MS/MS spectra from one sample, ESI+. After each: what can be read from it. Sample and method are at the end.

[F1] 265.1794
{"data": [[57.070,172,"C4H9+"],[122.070,9],[135.044,64,"C8H7O2+"],[135.080,8,"C9H11O+"],[147.116,10,"C11H15+"],[149.023,13],[151.111,8,"C10H15O+"],[163.111,42,"C11H15O+"],[189.163,10,"C14H21+ (C2H4O3 lost)"],[191.106,123,"C12H15O2+ (C4H10O lost)"],[191.141,13],[205.121,11,"C13H17O2+ (C3H8O lost)"],[207.065,9],[209.117,198,"C12H17O3+ (C4H8 lost)"],[219.118,14],[219.174,138,"C15H23O+ (CH2O2 lost)"],[237.128,13],[247.111,8],[247.168,17,"C16H23O2+ (H2O lost)"],[265.179,1000,"C16H25O3+ (precursor)"]]}
Best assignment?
The ion is C16H25O3+. (p = 1.00). It comes off at 16.5 min.

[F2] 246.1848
{"data": [[72.044,44,"C3H6NO+"],[95.085,93,"C7H11+"],[105.070,1000,"C8H9+"],[109.101,206,"C8H13+"],[119.085,359,"C9H11+"],[131.085,73,"C10H11+"],[145.101,155,"C11H13+"],[169.101,82,"C13H13+ (C3H11NO lost)"],[187.148,57,"C14H19+ (C2H5NO lost)"],[196.124,49],[211.148,121,"C16H19+ (H2O + NH3 lost)"],[229.159,207,"C16H21O+ (NH3 lost)"],[246.185,92,"C16H24NO+ (precursor)"]]}
What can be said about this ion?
The ion is C16H24NO+. (p = 1.00). It comes off at 16.6 min.

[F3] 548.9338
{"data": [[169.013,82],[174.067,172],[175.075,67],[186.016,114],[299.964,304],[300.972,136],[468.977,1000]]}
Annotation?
No confident match or formula. It comes off at 16.6 min.

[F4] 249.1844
{"data": [[95.085,75,"C7H11+"],[107.085,91,"C8H11+"],[109.101,50,"C8H13+"],[121.101,76,"C9H13+"],[133.101,153,"C10H13+"],[135.117,49,"C10H15+"],[147.117,159,"C11H15+"],[161.132,93,"C12H17+ (C4H8O2 lost)"],[163.148,289,"C12H19+ (C4H6O2 lost)"],[165.127,140,"C11H17O+ (C5H8O lost)"],[171.117,86,"C13H15+ (C3H10O2 lost)"],[173.132,203,"C13H17+ (C3H8O2 lost)"],[177.164,150,"C13H21+ (C3H4O2 lost)"],[179.179,40,"C13H23+ (C3H2O2 lost)"],[189.163,199,"C14H21+ (C2H4O2 lost)"],[203.179,300,"C15H23+ (CH2O2 lost)"],[207.137,42,"C13H19O2+ (C3H6 lost)"],[207.174,183,"C14H23O+ (C2H2O lost)"],[213.163,641,"C16H21+ (2 H2O lost)"],[221.190,183,"C15H25O+ (CO lost)"],[231.174,494,"C16H23O+ (H2O lost)"],[249.184,1000,"C16H25O2+ (precursor)"]]}
Which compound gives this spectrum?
Likely formula C16H24O2 ([M+H]+, ion C16H25O2+). (p = 0.77). It comes off at 16.7 min.

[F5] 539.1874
{"data": [[139.073,32,"C6H12NaO2+"],[149.023,41,"C8H5O3+"],[171.005,58],[235.096,34,"C13H15O4+"],[257.078,91,"C13H14NaO4+"],[258.079,16],[305.100,31,"C14H18NaO6+"],[351.178,29],[373.162,35,"C19H26NaO6+"],[423.104,345,"C21H20NaO8+"],[424.108,71],[441.113,20],[539.188,1000,"C27H32NaO10+ (precursor)"]]}
What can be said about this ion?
Likely formula C27H32O10 ([M+Na]+, ion C27H32NaO10+). Likely class: Benzene and substituted derivatives. (p = 0.96). It comes off at 16.9 min.

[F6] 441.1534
{"data": [[69.070,49,"C5H9+"],[149.023,1000,"C8H5O3+"],[189.054,202,"C11H9O3+"],[217.086,104,"C13H13O3+"],[235.096,60,"C13H15O4+"],[383.112,87,"C21H19O7+ (C3H6O lost)"],[401.123,60,"C21H21O8+ (C3H4 lost)"]]}
Best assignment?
The ion is C24H25O8+. Likely class: Benzene and substituted derivatives. (p = 0.94). It comes off at 16.9 min.

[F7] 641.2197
{"data": [[149.023,76,"C8H5O3+"],[351.179,69,"C19H27O6+"],[359.109,47,"C17H20NaO7+"],[373.161,46,"C19H26NaO6+"],[467.133,167,"C25H23O9+"],[525.136,1000,"C25H26NaO11+"],[583.215,246],[641.219,535,"C31H38NaO13+ (precursor)"]]}
Annotation?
Likely formula C31H38O13 ([M+Na]+, ion C31H38NaO13+). (p = 0.95). It comes off at 17.0 min.

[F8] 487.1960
{"data": [[69.070,119,"C5H9+"],[149.023,1000,"C8H5O3+"],[167.034,71,"C8H7O4+"],[217.086,207,"C13H13O3+"],[235.096,292,"C13H15O4+"],[253.107,252,"C13H17O5+"],[321.169,78,"C18H25O5+"],[383.112,112,"C21H19O7+"],[401.123,72,"C21H21O8+ (C5H10O lost)"]]}
Best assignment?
The ion is C26H31O9+. (p = 0.94). It comes off at 17.3 min.

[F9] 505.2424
{"data": [[69.070,260,"C5H9+"],[99.007,47,"C4H3O3+"],[149.023,808,"C8H5O3+"],[167.034,352,"C8H7O4+"],[185.081,69,"C9H13O4+"],[217.086,605,"C13H13O3+"],[235.096,314,"C13H15O4+"],[253.107,1000,"C13H17O5+"],[303.159,53,"C18H23O4+"],[321.169,362,"C18H25O5+"]]}
Identity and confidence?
Ion formula probably C27H37O9+. (p = 0.64). It comes off at 17.5 min.

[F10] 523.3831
{"data": [[57.033,1000,"C3H5O+"],[59.049,347,"C3H7O+"],[69.069,54,"C5H9+"],[75.043,80,"C3H7O2+"],[79.053,54,"C6H7+"],[81.070,285,"C6H9+"],[84.990,48],[97.065,218,"C6H9O+"],[99.080,225,"C6H11O+"],[100.112,48],[102.121,52],[115.075,722,"C6H11O2+"],[117.090,165,"C6H13O2+"],[125.960,54],[132.062,51],[133.101,79,"C10H13+"],[149.022,47,"C8H5O3+"],[157.122,496,"C9H17O2+"],[194.053,50],[217.087,58],[322.880,53],[431.872,49]]}
What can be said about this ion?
Likely formula C27H54O9 ([M+H]+, ion C27H55O9+). Likely class: Organooxygen compounds. (p = 0.90). It comes off at 17.7 min.
Ranked candidates: 0.16 PPG (9), CC(O)COC(C)COC(C)COC(C)COC(C)COC(C)COC(C)COC(C)COC(C)CO as [M+H-H2O]+; 0.14 C=CCOCC(C)OCC(C)OCC(C)OCC(C)OCC(C)OCC(C)OCC(C)OCC(C)O as [M+H]+ (in silico); 0.03 C=CCOC(C)COC(C)COC(C)COC(C)COC(C)COC(C)COC(C)COC(C)CO as [M+H]+ (in silico); 0.67 something else

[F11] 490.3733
{"data": [[104.107,1000,"C5H14NO+"],[105.110,46],[132.102,281,"C6H14NO2+"],[490.373,378,"C26H52NO7+ (precursor)"]]}
Which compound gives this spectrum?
The ion is C26H52NO7+. (p = 0.99). It comes off at 17.7 min.

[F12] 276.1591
{"data": [[146.059,6,"C9H8NO+"],[202.122,25,"C13H16NO+ (C3H6O2 lost)"],[220.097,21,"C12H14NO3+ (C4H8 lost)"],[261.134,8],[276.159,1000,"C16H22NO3+ (precursor)"]]}
What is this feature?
The ion is C16H22NO3+. (p = 0.99). It comes off at 18.0 min.

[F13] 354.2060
{"data": [[252.102,57,"C16H14NO2+"],[253.109,48],[254.117,61,"C16H16NO2+"],[266.118,98,"C17H16NO2+ (C5H12O lost)"],[280.134,51],[290.191,72,"C21H24N+ (CH2O2 + H2O lost)"],[294.148,49,"C19H20NO2+ (C3H8O lost)"],[308.201,156,"C21H26NO+ (CH2O2 lost)"],[318.183,41],[336.196,1000,"C22H26NO2+ (H2O lost)"],[354.206,761,"C22H28NO3+ (precursor)"]]}
What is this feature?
The ion is C22H28NO3+. (p = 1.00). It comes off at 18.0 min.

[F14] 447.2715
{"data": [[95.085,19,"C7H11+"],[107.085,29,"C8H11+"],[109.101,25,"C8H13+"],[121.065,23,"C8H9O+"],[121.101,22,"C9H13+"],[133.101,31,"C10H13+"],[147.116,19,"C11H15+"],[259.167,21,"C15H24NaO2+"],[303.158,45],[303.193,59,"C17H28NaO3+"],[321.167,213,"C16H26NaO5+"],[341.246,36,"C23H33O2+"],[343.189,26],[359.256,72,"C23H35O3+ (CH5NaO3 lost)"],[429.262,196,"C24H38NaO5+ (H2O lost)"],[431.996,19],[447.271,1000,"C24H40NaO6+ (precursor)"]]}
Annotation?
Likely formula C24H40O6 ([M+Na]+, ion C24H40NaO6+). (p = 0.94). It comes off at 18.2 min.

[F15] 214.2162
{"data": [[88.075,6,"C4H10NO+"],[102.000,9],[102.091,28,"C5H12NO+"],[116.107,11,"C6H14NO+ (C7H14 lost)"],[130.122,5,"C7H16NO+ (C6H12 lost)"],[141.000,8],[199.111,5],[211.054,7],[214.216,1000,"C13H28NO+ (precursor)"]]}
What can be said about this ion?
Likely formula C13H27NO ([M+H]+, ion C13H28NO+). Likely class: Fatty Acyls. (p = 0.95). It comes off at 18.3 min.
Ranked candidates for C13H27NO [M+H]+: 0.18 N-methyldodecanamide, CCCCCCCCCCCC(=O)NC; 0.07 Tridecanamide, CCCCCCCCCCCCC(N)=O; 0.75 something else

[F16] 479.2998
{"data": [[81.070,220,"C6H9+"],[83.049,304,"C5H7O+"],[93.070,256,"C7H9+"],[95.086,161,"C7H11+"],[105.070,222,"C8H9+"],[107.085,296,"C8H11+"],[109.065,190,"C7H9O+"],[109.101,931,"C8H13+"],[119.086,181,"C9H11+"],[121.101,281,"C9H13+"],[123.117,316,"C9H15+"],[133.065,215,"C9H9O+"],[133.102,193,"C10H13+"],[145.101,617,"C11H13+"],[151.112,365,"C10H15O+"],[159.117,302,"C12H15+"],[187.112,179,"C13H15O+"],[193.159,1000,"C13H21O+"],[205.122,303,"C13H17O2+"],[217.105,166],[219.175,158,"C15H23O+"],[297.071,314]]}
Identity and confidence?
The ion is C27H43O7+. (p = 1.00). It comes off at 18.4 min.

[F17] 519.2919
{"data": [[259.166,29,"C15H24NaO2+"],[265.104,28,"C12H18NaO5+"],[277.178,26,"C15H26NaO3+"],[285.146,33,"C16H22NaO3+"],[291.121,72,"C14H20NaO5+"],[303.157,200,"C16H24NaO4+"],[367.261,50,"C23H36NaO2+"],[375.178,106,"C19H28NaO6+"],[385.272,20,"C25H37O3+"],[393.189,341],[393.238,33],[394.191,25],[411.250,126,"C24H36NaO4+"],[415.208,35,"C22H32NaO6+"],[429.261,509,"C24H38NaO5+ (C3H6O3 lost)"],[430.265,29],[483.271,49],[501.282,395,"C27H42NaO7+ (H2O lost)"],[502.285,31],[519.293,1000,"C27H44NaO8+ (precursor)"]]}
What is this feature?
Likely formula C27H44O8 ([M+Na]+, ion C27H44NaO8+). (p = 0.98). It comes off at 18.4 min.

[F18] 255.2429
{"data": [[130.159,1000,"C8H20N+"],[156.138,103,"C9H18NO+ (C6H13N lost)"],[255.243,223,"C15H31N2O+ (precursor)"]]}
Annotation?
Likely formula C15H30N2O ([M+H]+, ion C15H31N2O+). Likely class: Organic carbonic acids and derivatives. (p = 0.99). It comes off at 18.5 min.
Ranked candidates for C15H30N2O [M+H]+: 0.32 1,1-dibutyl-3-cyclohexylurea, CCCCN(CCCC)C(=O)NC1CCCCC1; 0.17 3-cyclohexyl-1,1-bis(2-methylpropyl)urea, CC(C)CN(CC(C)C)C(=O)NC1CCCCC1; 0.51 something else

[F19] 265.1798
{"data": [[57.070,37,"C4H9+"],[119.085,26,"C9H11+"],[121.101,66,"C9H13+"],[133.101,30,"C10H13+"],[135.116,27,"C10H15+"],[145.101,32,"C11H13+"],[149.023,41],[153.054,29,"C8H9O3+"],[163.111,32,"C11H15O+"],[163.148,27,"C12H19+"],[173.132,48,"C13H17+ (C3H8O3 lost)"],[191.107,54],[191.143,253,"C13H19O+ (C3H6O2 lost)"],[207.064,31],[209.116,104,"C12H17O3+ (C4H8 lost)"],[209.153,33,"C13H21O2+ (C3H4O lost)"],[223.112,59],[223.147,44],[237.128,43],[247.148,29],[250.134,29],[265.179,1000,"C16H25O3+ (precursor)"]]}
Which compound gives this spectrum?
The ion is C16H25O3+. (p = 0.96). It comes off at 18.6 min.
Ranked candidates for C16H24O3 [M+H]+: 0.07 CCOC(=O)C(C)C=C1C(=O)C2(C)CCC1C2(C)C; 0.05 C=C1CCCC2C1(C)CCC(=O)C2(C)C(=O)OCC; 0.04 CCC(=O)OC(C)CC=C1C(C)=CC(=O)CC1(C)C (in silico); 0.84 something else

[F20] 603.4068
{"data": [[54.014,12],[62.926,12],[69.069,27,"C5H9+"],[107.085,18,"C8H11+"],[117.054,80,"C5H9O3+"],[133.101,13,"C10H13+"],[149.023,195,"C8H5O3+"],[163.039,60,"C9H7O3+"],[167.033,25],[193.049,19,"C10H9O4+"],[199.075,19,"C13H11O2+"],[217.085,116,"C13H13O3+"],[235.095,36,"C13H15O4+"],[253.107,65,"C13H17O5+"],[259.111,16],[283.081,31],[321.168,41,"C18H25O5+"],[383.111,39],[415.137,46],[429.278,31],[561.363,44],[603.407,1000,"C30H60NaO10+ (precursor)"]]}
Annotation?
The ion is C30H60NaO10+. Likely class: Organooxygen compounds. This ion alone may not settle the call. (p = 0.90). It comes off at 18.6 min.

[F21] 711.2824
{"data": [[195.063,368,"C8H12NaO4+"],[281.099,1000,"C12H18NaO6+"],[367.136,968,"C16H24NaO8+"],[453.173,496,"C20H30NaO10+"],[539.209,179,"C24H36NaO12+"],[625.244,55,"C28H42NaO14+ (C4H6O2 lost)"],[711.283,43,"C32H48NaO16+ (precursor)"]]}
Annotation?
The ion is C32H48NaO16+. (p = 0.99). It comes off at 18.7 min.

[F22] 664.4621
{"data": [[57.070,164,"C4H9+"],[87.044,184,"C4H7O2+"],[89.059,1000,"C4H9O2+"],[107.070,48,"C4H11O3+"],[119.085,56,"C9H11+"],[121.065,386,"C8H9O+"],[123.080,42,"C8H11O+"],[131.070,45,"C6H11O3+"],[133.086,668,"C6H13O3+"],[135.080,71,"C9H11O+"],[135.116,44,"C10H15+"],[147.080,294,"C10H11O+"],[149.096,133,"C10H13O+"],[159.116,57,"C12H15+"],[163.110,48],[165.091,250,"C10H13O2+"],[177.111,90,"C8H17O4+"],[177.127,41,"C12H17O+"],[191.106,44,"C12H15O2+"],[233.190,964,"C16H25O+"],[259.204,45,"C18H27O+"],[277.216,630,"C18H29O2+"]]}
What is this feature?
Likely formula C34H62O11 ([M+NH4]+, ion C34H66NO11+). (p = 0.96). It comes off at 18.7 min.
Ranked candidates for C34H62O11 [M+NH4]+: 0.48 Oxtoxynol-10, CC(C)(C)CC(C)(C)c1ccc(OCCOCCOCCOCCOCCOCCOCCOCCOCCOCCO)cc1; 0.10 CCCCCCCCc1ccc(OCCOCCOCCOCCOCCOCCOCCOCCOCCOCCO)cc1; 0.42 something else

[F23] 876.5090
{"data": [[85.064,239,"C5H9O+"],[87.044,312,"C4H7O2+"],[107.085,264,"C8H11+"],[121.065,264,"C8H9O+"],[133.101,330,"C10H13+"],[135.080,265,"C9H11O+"],[139.075,390,"C8H11O2+"],[145.101,250,"C11H13+"],[149.096,465,"C10H13O+"],[159.116,220,"C12H15+"],[161.096,576,"C11H13O+"],[165.091,298,"C10H13O2+"],[167.106,346,"C10H15O2+"],[177.091,539,"C11H13O2+"],[183.101,215,"C10H15O3+"],[191.106,290,"C12H15O2+"],[195.101,1000,"C11H15O3+"],[209.118,272,"C12H17O3+"],[213.112,861,"C11H17O4+"],[257.153,459,"C17H21O2+"],[275.165,297],[335.150,297,"C21H21NO3+•"]]}
Identity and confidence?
The ion is C47H74NO14+. (p = 1.00). It comes off at 18.7 min.

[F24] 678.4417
{"data": [[57.070,94,"C4H9+"],[87.044,326,"C4H7O2+"],[89.060,201,"C4H9O2+"],[103.039,1000,"C4H7O3+"],[103.075,41,"C5H11O2+"],[121.065,211,"C8H9O+"],[131.070,102,"C6H11O3+"],[133.086,141,"C6H13O3+"],[135.081,52,"C9H11O+"],[147.065,90,"C6H11O4+"],[147.080,173,"C10H11O+"],[149.096,77,"C10H13O+"],[165.091,127,"C10H13O2+"],[233.190,511,"C16H25O+"],[234.193,59],[277.216,329,"C18H29O2+"],[278.220,49]]}
What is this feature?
Likely formula C34H60O12 ([M+NH4]+, ion C34H64NO12+). (p = 0.98). It comes off at 18.8 min.
Ranked candidates for C34H60O12 [M+NH4]+: 0.13 CC(C)(C)CC(C)(C)c1ccc(OCCOCCOCCOCCOCCOCCOCCOCCOCCOCC(=O)O)cc1 (in silico); 0.09 CCCCCCCCc1ccc(OCCOCCOCCOCCOCCOCCOCCOCCOCCOCC(=O)O)cc1; 0.78 something else

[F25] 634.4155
{"data": [[57.070,89,"C4H9+"],[87.044,383,"C4H7O2+"],[89.059,185,"C4H9O2+"],[103.039,1000,"C4H7O3+"],[103.075,45,"C5H11O2+"],[121.065,227,"C8H9O+"],[131.070,106,"C6H11O3+"],[133.086,137,"C6H13O3+"],[135.080,69,"C9H11O+"],[147.065,90,"C6H11O4+"],[147.080,148,"C10H11O+"],[149.096,66,"C10H13O+"],[165.091,139,"C10H13O2+"],[175.097,43,"C8H15O4+"],[233.190,413,"C16H25O+"],[234.194,60],[277.216,313,"C18H29O2+"],[278.219,50]]}
Annotation?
Likely formula C32H56O11 ([M+NH4]+, ion C32H60NO11+). Likely class: Benzene and substituted derivatives. (p = 0.98). It comes off at 18.8 min.
Ranked candidates for C32H56O11 [M+NH4]+: 0.09 CC(C)(C)CC(C)(C)c1ccc(OCCOCCOCCOCCOCCOCCOCCOCCOCC(=O)O)cc1 (in silico); 0.06 CCCCCCCCc1ccccc1OCCOCCOCCOCCOCCOCCOCCOCCOCC(=O)O; 0.03 CCCCCCCCc1ccc(OCCOCCOCCOCCOCCOCCOCCOCCOCC(=O)O)cc1; 0.82 something else

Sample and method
Source given for the study: environmental samples
MS platform: Q Exactive
Preparation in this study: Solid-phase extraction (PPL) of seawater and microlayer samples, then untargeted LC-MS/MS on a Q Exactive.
Extract: solid-phase extraction (PPL)
Material: dissolved organic matter
Setting: seaspray mesocosm
Study: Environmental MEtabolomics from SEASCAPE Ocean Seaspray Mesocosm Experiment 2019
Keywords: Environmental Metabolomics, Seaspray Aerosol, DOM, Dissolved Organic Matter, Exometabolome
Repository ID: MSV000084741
